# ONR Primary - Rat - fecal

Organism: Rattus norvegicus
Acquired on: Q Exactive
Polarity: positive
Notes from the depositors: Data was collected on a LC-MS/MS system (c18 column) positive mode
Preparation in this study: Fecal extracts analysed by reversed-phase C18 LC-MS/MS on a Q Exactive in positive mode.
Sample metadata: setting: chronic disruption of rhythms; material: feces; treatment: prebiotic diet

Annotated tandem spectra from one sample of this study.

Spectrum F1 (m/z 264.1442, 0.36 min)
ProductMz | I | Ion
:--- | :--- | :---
264.1434 | 6 | C11H22NO6+ (precursor)
246.1339 | 69 | C11H20NO5+ (loss of H2O)
246.0793 | 4 | 
228.1235 | 59 | C11H18NO4+ (loss of 2 H2O)
218.1392 | 24 | C10H20NO4+ (loss of CH2O2)
210.1129 | 6 | C11H16NO3+ (loss of 3 H2O)
201.1315 | 5 | 
200.1283 | 100 | C10H18NO3+ (loss of CH2O2 + H2O)
182.1178 | 18 | C10H16NO2+ (loss of CH6O4)
131.0578 | 14 | 
122.0715 | 8 | 
98.0967 | 6 | C6H12N+ (loss of C5H10O6)
88.0394 | 5 | C3H6NO2+ (loss of C8H16O4)
86.0966 | 25 | C5H12N+ (loss of C6H10O6)
What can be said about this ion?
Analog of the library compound (CC(C)CC(NC(C=O)C(O)C(O)C(O)CO)C(=O)O); mass difference -30.0106, -CH2O. Ion C11H22NO6+, neutral C11H21NO6. The link is tentative.

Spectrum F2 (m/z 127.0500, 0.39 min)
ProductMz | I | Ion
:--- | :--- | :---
127.0503 | 100 | C5H7N2O2+ (precursor)
110.0238 | 27 | C5H4NO2+ (loss of NH3)
109.0398 | 8 | C5H5N2O+ (loss of H2O)
109.0285 | 8 | 
105.0034 | 5 | 
100.0245 | 6 | 
99.0443 | 4 | 
97.0286 | 3 | 
84.9600 | 3 | 
84.0446 | 13 | C4H6NO+ (loss of HNCO)
81.0338 | 14 | 
71.0495 | 4 | C4H7O+ (loss of CN2O)
69.0340 | 4 | C4H5O+ (loss of CH2N2O)
53.0392 | 4 | C4H5+ (loss of CH2N2O2)
What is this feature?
C5H7N2O2+; most likely C5H6N2O2 as [M+H]+. No structure assigned. Confidence 0.98.
Ranked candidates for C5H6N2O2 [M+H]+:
- Thymine, Cc1cnc(O)nc1O, p=35%
- not listed, p=65%

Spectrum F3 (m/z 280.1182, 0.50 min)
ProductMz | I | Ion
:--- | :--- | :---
280.1199 | 68 | C14H18NO5+ (precursor)
262.1075 | 86 | C14H16NO4+ (loss of H2O)
234.1128 | 100 | C13H16NO3+ (loss of CH2O2)
216.1026 | 25 | C13H14NO2+ (loss of CH2O2 + H2O)
198.0923 | 24 | C13H12NO+ (loss of CH6O4)
164.0935 | 22 | 
156.1021 | 10 | C8H14NO2+ (loss of C6H4O3)
156.0815 | 27 | C11H10N+ (loss of C3H8O5)
132.0807 | 29 | C9H10N+ (loss of C5H8O5)
131.0577 | 31 | 
130.0650 | 10 | C9H8N+ (loss of C5H10O5)
120.0811 | 60 | C8H10N+ (loss of C6H8O5)
101.0599 | 28 | C5H9O2+ (loss of C9H9NO3)
91.0543 | 20 | C7H7+ (loss of C7H11NO5)
Identity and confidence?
The ion is C14H18NO5+. Likely class: Carboxylic acids and derivatives. Confidence 0.99.

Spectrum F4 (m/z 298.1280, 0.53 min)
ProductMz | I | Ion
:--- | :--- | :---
280.1184 | 59 | C14H18NO5+ (loss of H2O)
276.0754 | 58 | 
263.1096 | 8 | 
262.1077 | 100 | C14H16NO4+ (loss of 2 H2O)
258.0658 | 13 | 
252.1232 | 7 | C13H18NO4+ (loss of CH2O2)
234.1126 | 83 | C13H16NO3+ (loss of CH2O2 + H2O)
216.1026 | 15 | C13H14NO2+ (loss of CH6O4)
156.0807 | 13 | C11H10N+ (loss of C3H10O6)
144.0813 | 9 | C10H10N+ (loss of C4H10O6)
132.0810 | 26 | C9H10N+ (loss of C5H10O6)
131.0579 | 10 | 
120.0808 | 40 | C8H10N+ (loss of C6H10O6)
91.0542 | 9 | C7H7+
Annotation?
C14H20NO6+; most likely C14H19NO6 as [M+H]+. No structure assigned. Likely class: Carboxylic acids and derivatives. Confidence 0.94.
Ranked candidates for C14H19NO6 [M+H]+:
- O=C(O)C(Cc1ccccc1)NCC1(O)OCC(O)C1O, p=24%
- O=C(O)C(Cc1ccccc1)NCC(=O)C(O)C(O)CO, p=19%
- not listed, p=57%

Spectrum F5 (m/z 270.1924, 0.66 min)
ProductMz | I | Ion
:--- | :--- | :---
270.1925 | 81 | C12H24N5O2+ (precursor)
253.1664 | 11 | C12H21N4O2+ (loss of NH3)
211.1445 | 100 | C11H19N2O2+ (loss of CH5N3)
183.1486 | 12 | C10H19N2O+ (loss of C2H5N3O)
114.1029 | 51 | C5H12N3+ (loss of C7H12N2O2)
87.0609 | 7 | 
72.0813 | 10 | C4H10N+ (loss of C8H14N4O2)
69.0950 | 6 | 
59.9047 | 6 | 
58.0857 | 6 | 
What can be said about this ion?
C12H24N5O2+; most likely C12H23N5O2 as [M+H]+. No structure assigned. Confidence 0.79.
Ranked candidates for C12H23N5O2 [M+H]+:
- cyclo(L-Leu-Arg), CC(C)CC1NC(=O)C(CCCNC(=N)N)NC1=O, p=14%
- not listed, p=86%

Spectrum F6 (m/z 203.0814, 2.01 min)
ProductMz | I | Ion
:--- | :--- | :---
203.0816 | 78 | C11H11N2O2+ (precursor)
185.0703 | 3 | 
157.0762 | 100 | C10H9N2+ (loss of CH2O2)
130.0654 | 13 | C9H8N+ (loss of C2H3NO2)
68.9935 | 4 | 
Best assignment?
The ion is C11H11N2O2+. Confidence 1.00.
Ranked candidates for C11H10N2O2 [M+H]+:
- Imino-tryptophan, N=C(Cc1c[nH]c2ccccc12)C(=O)O, p=11%
- not listed, p=89%

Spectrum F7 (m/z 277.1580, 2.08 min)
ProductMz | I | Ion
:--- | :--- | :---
277.1581 | 19 | C12H25N2O3S+ (precursor)
253.8816 | 6 | 
197.8913 | 4 | 
118.0686 | 100 | C5H12NS+ (loss of C7H13NO3)
85.9620 | 2 | 
70.0655 | 42 | C4H8N+
61.0112 | 4 | C2H5S+
Best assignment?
C12H25N2O3S+; most likely C12H24N2O3S as [M+H]+. No structure assigned. Likely class: Carboxylic acids and derivatives. Confidence 0.99.

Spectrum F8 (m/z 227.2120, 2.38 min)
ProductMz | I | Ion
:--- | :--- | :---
227.2122 | 70 | C13H27N2O+ (precursor)
181.0510 | 4 | 
156.1384 | 100 | C9H18NO+ (loss of C4H9N)
90.9767 | 7 | 
86.0965 | 14 | C5H12N+ (loss of C8H15NO)
What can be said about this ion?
The ion is C13H27N2O+. Confidence 0.99.

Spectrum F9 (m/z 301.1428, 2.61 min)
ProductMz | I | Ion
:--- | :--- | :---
283.1352 | 5 | 
266.1754 | 10 | 
255.1046 | 5 | 
250.3010 | 4 | 
191.1069 | 20 | C12H15O2+ (loss of C6H6O2)
173.0963 | 25 | C12H13O+ (loss of C6H8O3)
149.0599 | 100 | C9H9O2+ (loss of C9H12O2)
147.0802 | 5 | C10H11O+ (loss of C8H10O3)
140.0705 | 22 | 
130.8538 | 4 | 
112.0757 | 23 | 
101.0599 | 7 | C5H9O2+
79.9403 | 4 | 
57.9749 | 3 | 
Which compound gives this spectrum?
The ion is C18H21O4+. Confidence 0.99.

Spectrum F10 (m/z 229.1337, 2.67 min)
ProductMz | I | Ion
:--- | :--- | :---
229.1339 | 100 | C14H17N2O+ (precursor)
161.0968 | 14 | C11H13O+ (loss of C3H4N2)
69.0452 | 12 | C3H5N2+ (loss of C11H12O)
Annotation?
C14H17N2O+; most likely C14H16N2O as [M+H]+. No structure assigned. Confidence 0.95.

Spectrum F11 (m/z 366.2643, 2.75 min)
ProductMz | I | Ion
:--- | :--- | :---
366.2649 | 100 | C21H36NO4+ (precursor)
330.2178 | 2 | 
329.2097 | 1 | 
325.8290 | 1 | 
311.1983 | 3 | 
294.9181 | 1 | 
274.2015 | 19 | C14H28NO4+ (loss of C7H8)
258.2073 | 2 | 
256.1916 | 2 | 
131.0862 | 1 | 
92.0576 | 2 | 
91.0543 | 48 | C7H7+
58.0656 | 13 | C3H8N+
What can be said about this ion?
Ion formula probably C21H36NO4+. Confidence 0.89.

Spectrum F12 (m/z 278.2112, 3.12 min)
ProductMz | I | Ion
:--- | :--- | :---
278.2112 | 100 | C17H28NO2+ (precursor)
221.1185 | 5 | 
186.1487 | 32 | C10H20NO2+ (loss of C7H8)
91.0543 | 52 | C7H7+ (loss of C10H21NO2)
80.9481 | 10 | 
58.0657 | 8 | C3H8N+
Annotation?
C17H28NO2+; most likely C17H28NO2 as [M]+. No structure assigned. Likely class: Benzene and substituted derivatives. Confidence 0.90.
Ranked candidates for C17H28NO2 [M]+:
- C[N+](C)(CCCCCCCC(=O)O)Cc1ccccc1 (in silico), p=24%
- not listed, p=76%

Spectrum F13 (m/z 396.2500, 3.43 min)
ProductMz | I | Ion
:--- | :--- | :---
396.2507 | 100 | C20H34N3O5+ (precursor)
350.2444 | 12 | C19H32N3O3+ (loss of CH2O2)
299.1647 | 12 | C19H23O3+ (loss of CH11N3O2)
296.7378 | 8 | 
156.0773 | 9 | C6H10N3O2+
110.0714 | 35 | C5H8N3+
Which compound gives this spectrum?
C20H34N3O5+; most likely C20H33N3O5 as [M+H]+. No structure assigned. Likely class: Carboxylic acids and derivatives. Confidence 0.94.
Ranked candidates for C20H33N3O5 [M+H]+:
- O=C(O)CCCCCCCCCCCCC(=O)NC(Cc1cnc[nH]1)C(=O)O (in silico), p=18%
- CCCCCCCCCCOC(=O)CCC(=O)NC(Cc1cnc[nH]1)C(=O)O (in silico), p=3%
- not listed, p=79%

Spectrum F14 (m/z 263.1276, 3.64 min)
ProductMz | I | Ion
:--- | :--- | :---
263.1280 | 44 | C15H19O4+ (precursor)
245.1542 | 16 | 
245.1182 | 27 | C15H17O3+ (loss of H2O)
217.1226 | 29 | C14H17O2+ (loss of CH2O2)
204.1095 | 6 | 
203.1068 | 100 | C13H15O2+ (loss of C2H4O2)
189.1277 | 20 | C13H17O+ (loss of C2H2O3)
171.1164 | 5 | C13H15+ (loss of C2H4O4)
161.0965 | 6 | C11H13O+ (loss of C4H6O3)
159.1177 | 5 | C12H15+ (loss of C3H4O4)
157.1022 | 5 | C12H13+ (loss of C3H6O4)
121.1016 | 5 | C9H13+ (loss of C6H6O4)
109.0650 | 6 | C7H9O+ (loss of C8H10O3)
91.0541 | 6 | C7H7+ (loss of C8H12O4)
Identity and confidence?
The ion is C15H19O4+. Confidence 1.00.

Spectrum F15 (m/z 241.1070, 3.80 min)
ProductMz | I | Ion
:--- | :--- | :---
181.0862 | 100 | C10H13O3+ (loss of C2H4O2)
181.0480 | 3 | 
171.0838 | 3 | 
159.1170 | 4 | 
135.0809 | 9 | C9H11O+ (loss of C3H6O4)
82.8858 | 3 | 
Identity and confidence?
The ion is C12H17O5+. Confidence 0.99.

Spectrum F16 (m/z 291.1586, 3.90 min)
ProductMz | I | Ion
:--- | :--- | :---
291.1594 | 100 | C17H23O4+ (precursor)
273.1484 | 18 | C17H21O3+ (loss of H2O)
255.1384 | 17 | C17H19O2+ (loss of 2 H2O)
245.1538 | 87 | C16H21O2+ (loss of CH2O2)
227.1433 | 86 | C16H19O+ (loss of CH2O2 + H2O)
217.1595 | 14 | C15H21O+ (loss of C2H2O3)
209.1329 | 17 | C16H17+ (loss of CH6O4)
199.1484 | 19 | C15H19+ (loss of C2H4O4)
185.1328 | 15 | C14H17+ (loss of C3H6O4)
169.1015 | 15 | C13H13+ (loss of C4H10O4)
163.0757 | 20 | C10H11O2+ (loss of C7H12O2)
159.1175 | 17 | C12H15+ (loss of C5H8O4)
107.0855 | 14 | C8H11+ (loss of C9H12O4)
97.0650 | 17 | C6H9O+ (loss of C11H14O3)
What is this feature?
C17H23O4+; most likely C17H22O4 as [M+H]+. No structure assigned. Confidence 0.93.

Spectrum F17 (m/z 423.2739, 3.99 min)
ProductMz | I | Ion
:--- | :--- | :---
405.2636 | 35 | C24H37O5+ (loss of H2O)
387.2552 | 30 | 
369.2433 | 84 | C24H33O3+ (loss of 3 H2O)
351.2322 | 100 | C24H31O2+ (loss of H8O4)
333.2222 | 32 | C24H29O+ (loss of H10O5)
323.2376 | 59 | C23H31O+ (loss of CH8O5)
305.2275 | 46 | C23H29+ (loss of CH10O6)
257.1544 | 13 | 
243.1383 | 66 | 
229.1609 | 11 | 
199.1483 | 13 | C15H19+
197.1324 | 36 | C15H17+
183.1174 | 11 | C14H15+
145.1016 | 11 | C11H13+
Identity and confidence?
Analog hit: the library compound | CCC(CO)OC(=O)CCC(C)C1CCC2C3C(=O)CC4CC(O)CCC4(C)C3CC(=O)C12C | [M+H]+ | delta -54.0470 | -C4H6. Ion C24H39O6+, neutral C24H38O6. The scaffold is a hypothesis.

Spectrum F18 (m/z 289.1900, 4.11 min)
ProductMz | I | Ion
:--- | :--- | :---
271.1704 | 4 | 
248.1837 | 4 | 
247.1808 | 96 | C15H23N2O+ (loss of C2H2O)
243.1731 | 9 | 
225.1642 | 4 | 
217.1221 | 4 | C14H17O2+ (loss of C3H8N2)
164.1070 | 19 | C10H14NO+ (loss of C7H11NO)
159.1172 | 5 | C12H15+ (loss of C5H10N2O2)
126.0915 | 5 | C7H12NO+ (loss of C10H13NO)
122.0966 | 100 | C8H12N+ (loss of C9H13NO2)
119.0856 | 5 | C9H11+ (loss of C8H14N2O2)
95.0854 | 4 | 
90.9770 | 24 | 
83.0859 | 5 | C6H11+
What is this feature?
The ion is C17H25N2O2+. Confidence 0.97.

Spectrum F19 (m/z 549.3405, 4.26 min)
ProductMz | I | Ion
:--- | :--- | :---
549.3413 | 95 | C32H45N4O4+ (precursor)
545.7505 | 4 | 
427.2758 | 4 | 
426.2751 | 36 | C25H36N3O3+ (loss of C7H9NO)
425.2668 | 14 | C25H35N3O3+•
424.2593 | 50 | C25H34N3O3+ (loss of C7H11NO)
302.1959 | 6 | 
301.1908 | 87 | C18H25N2O2+
300.1831 | 100 | C18H24N2O2+•
299.1749 | 53 | C18H23N2O2+
290.0694 | 4 | 
166.0868 | 6 | C9H12NO2+
136.1126 | 5 | C9H14N+
83.0856 | 6 | C6H11+
What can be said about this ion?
C32H45N4O4+; most likely C32H44N4O4 as [M+H]+. No structure assigned. Likely class: Tetrapyrroles and derivatives. Confidence 0.94.

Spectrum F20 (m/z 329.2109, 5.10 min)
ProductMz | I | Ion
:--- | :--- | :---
329.2117 | 30 | C21H29O3+ (precursor)
312.2040 | 10 | 
311.2003 | 79 | C21H27O2+ (loss of H2O)
283.1694 | 6 | 
270.1938 | 7 | 
269.1902 | 100 | C19H25O+ (loss of C2H4O2)
251.1795 | 27 | C19H23+ (loss of C2H6O3)
211.1481 | 15 | C16H19+ (loss of C5H10O3)
195.1173 | 8 | C15H15+ (loss of C6H14O3)
187.1118 | 12 | 
175.1119 | 7 | C12H15O+ (loss of C9H14O2)
171.1172 | 6 | C13H15+ (loss of C8H14O3)
155.0858 | 7 | C12H11+ (loss of C9H18O3)
59.0496 | 9 | C3H7O+
Best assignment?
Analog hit: 9-hydroxy-7-(2-hydroxypropan-2-yl)-1,4a-dimethyl-2,3,4,9,10,10a-hexahydrophenanthrene-1-carboxylic acid | CC(C)(O)c1ccc2c(c1)C(O)CC1C(C)(C(=O)O)CCCC21C | [M+H-H2O]+ | delta +14.0157 | +CH2. That gives C21H29O3+. Likely change: one more CH2 (methylated form or homolog). The link is tentative.

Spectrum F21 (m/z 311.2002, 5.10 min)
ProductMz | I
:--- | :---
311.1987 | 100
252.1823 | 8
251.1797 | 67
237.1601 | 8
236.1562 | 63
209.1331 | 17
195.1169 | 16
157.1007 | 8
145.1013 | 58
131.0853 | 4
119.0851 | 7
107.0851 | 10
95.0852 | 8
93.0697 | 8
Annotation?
Unassigned.

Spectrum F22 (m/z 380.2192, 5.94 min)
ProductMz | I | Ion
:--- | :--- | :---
340.1978 | 4 | 
339.1937 | 40 | C20H28NaO3+ (loss of C2H3N)
322.1856 | 10 | 
321.1826 | 100 | C20H26NaO2+ (loss of C2H5NO)
Annotation?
The ion is C22H31NNaO3+. Another ion of the same compound would help confirm this. Confidence 0.91.

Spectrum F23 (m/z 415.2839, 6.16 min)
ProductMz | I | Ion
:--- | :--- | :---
415.2830 | 100 | C26H39O4+ (precursor)
300.2825 | 6 | C22H36+•
203.1069 | 61 | C13H15O2+
189.1275 | 7 | C13H17O+
189.0911 | 8 | C12H13O2+
165.0909 | 48 | C10H13O2+
95.0857 | 6 | C7H11+
83.0492 | 4 | C5H7O+
81.0700 | 5 | C6H9+
61.9596 | 4 | 
What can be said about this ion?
Ion formula probably C26H39O4+. Confidence 0.79.

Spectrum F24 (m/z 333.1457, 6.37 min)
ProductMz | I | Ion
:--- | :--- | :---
333.1458 | 100 | C20H22NaO3+ (precursor)
305.1514 | 24 | C19H22NaO2+ (loss of CO)
163.1109 | 4 | 
72.8970 | 3 | 
Best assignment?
The ion is C20H22NaO3+. Another ion of the same compound would help confirm this. Confidence 0.95.

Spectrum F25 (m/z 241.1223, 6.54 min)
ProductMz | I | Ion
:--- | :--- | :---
241.1223 | 100 | C16H17O2+ (precursor)
226.0990 | 12 | C15H14O2+•
173.1321 | 7 | 
143.0854 | 10 | C11H11+ (loss of C5H6O2)
117.0701 | 48 | C9H9+ (loss of C7H8O2)
91.0546 | 8 | C7H7+ (loss of C9H10O2)
64.9778 | 5 | 
What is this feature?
The ion is C16H17O2+. Confidence 0.96.

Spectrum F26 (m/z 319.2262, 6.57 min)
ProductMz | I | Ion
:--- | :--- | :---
319.2258 | 73 | C20H31O3+ (precursor)
301.2160 | 32 | C20H29O2+ (loss of H2O)
274.2246 | 9 | 
273.2212 | 100 | C19H29O+ (loss of CH2O2)
256.2133 | 8 | 
255.2102 | 62 | C19H27+ (loss of CH2O2 + H2O)
199.1471 | 7 | 
151.1118 | 35 | C10H15O+ (loss of C10H16O2)
149.0958 | 7 | C10H13O+ (loss of C10H18O2)
147.1173 | 19 | C11H15+ (loss of C9H16O3)
133.1011 | 8 | C10H13+ (loss of C10H18O3)
123.1168 | 20 | C9H15+ (loss of C11H16O3)
109.1013 | 26 | C8H13+
80.9481 | 9 | 
Identity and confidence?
Level 3: related to the [M+H-H2O]+ ion of 7-hydroxy-1,4a-dimethyl-9-oxo-7-propan-2-yl-2,3,4,4b,5,6,10,10a-octahydrophenanthrene-1-carboxylic acid, CC(C)C1(O)C=C2C(=O)CC3C(C)(C(=O)O)CCCC3(C)C2CC1, with +H2 (+2.0157 Da). Ion formula C20H31O3+. Treat the relationship as a lead only.

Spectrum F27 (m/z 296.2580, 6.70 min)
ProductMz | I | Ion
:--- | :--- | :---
288.7633 | 4 | 
279.2518 | 7 | 
278.2478 | 100 | C18H32NO+ (loss of H2O)
278.2180 | 3 | 
258.8631 | 3 | 
250.9398 | 3 | 
250.2530 | 12 | C17H32N+ (loss of CH2O2)
110.0602 | 15 | C6H8NO+ (loss of C12H26O)
95.0856 | 3 | 
93.0168 | 3 | 
90.9768 | 4 | 
81.0699 | 5 | C6H9+
69.0701 | 3 | 
67.0543 | 3 | 
What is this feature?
The ion is C18H34NO2+. Confidence 0.99.

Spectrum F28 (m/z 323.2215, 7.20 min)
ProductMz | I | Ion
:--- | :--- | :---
291.1960 | 100 | C18H27O3+ (loss of CH4O)
245.1917 | 25 | 
193.1226 | 56 | C12H17O2+ (loss of C7H14O2)
179.1078 | 26 | C11H15O2+ (loss of C8H16O2)
171.1023 | 23 | C9H15O3+ (loss of C10H16O)
165.0912 | 79 | C10H13O2+ (loss of C9H18O2)
153.0919 | 14 | C9H13O2+ (loss of C10H18O2)
151.1121 | 24 | C10H15O+ (loss of C9H16O3)
135.0810 | 21 | C9H11O+ (loss of C10H20O3)
125.0965 | 24 | C8H13O+ (loss of C11H18O3)
109.1015 | 12 | C8H13+
107.0860 | 29 | C8H11+
93.0705 | 22 | C7H9+
67.0549 | 14 | C5H7+
What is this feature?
C19H31O4+; most likely C19H30O4 as [M+H]+. No structure assigned. Confidence 0.95.
